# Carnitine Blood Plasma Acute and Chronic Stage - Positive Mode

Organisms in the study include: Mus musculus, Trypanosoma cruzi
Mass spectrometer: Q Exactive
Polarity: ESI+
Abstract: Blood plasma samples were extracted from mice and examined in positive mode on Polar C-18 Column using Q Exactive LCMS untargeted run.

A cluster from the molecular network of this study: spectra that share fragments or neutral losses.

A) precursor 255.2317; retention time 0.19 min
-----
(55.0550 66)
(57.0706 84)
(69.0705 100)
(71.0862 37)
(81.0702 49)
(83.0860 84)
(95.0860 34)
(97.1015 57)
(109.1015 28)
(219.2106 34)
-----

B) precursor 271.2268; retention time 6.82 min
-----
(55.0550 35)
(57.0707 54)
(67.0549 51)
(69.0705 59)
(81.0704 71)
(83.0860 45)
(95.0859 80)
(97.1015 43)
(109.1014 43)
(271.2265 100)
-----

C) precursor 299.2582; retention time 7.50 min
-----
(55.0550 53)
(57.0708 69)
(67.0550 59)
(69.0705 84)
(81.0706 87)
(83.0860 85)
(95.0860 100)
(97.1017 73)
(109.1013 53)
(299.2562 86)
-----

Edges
C vs A: delta m/z 44.0265, +C2H4O
C vs B: delta m/z 28.0314, +C2H4

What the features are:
C: C18H36O4, seen as [M+H-H2O]+. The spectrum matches 9,10-Dihydroxystearic acid, CCCCCCCCC(O)C(O)CCCCCCCC(=O)O (MSI level 2). Chain, branch and double-bond positions are not determined. Belongs to Fatty Acyls.
A: Composition C16H31O2+; not identified further. Likely class: Fatty Acyls.
B: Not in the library, but it fragments like FA 18:2;O offset by -26.0157 = -C2H2. (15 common, 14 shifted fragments) Formula C16H30O3, [M+H]+. Probably C2H2 fewer; the site is not known. Treat the relationship as a lead only.
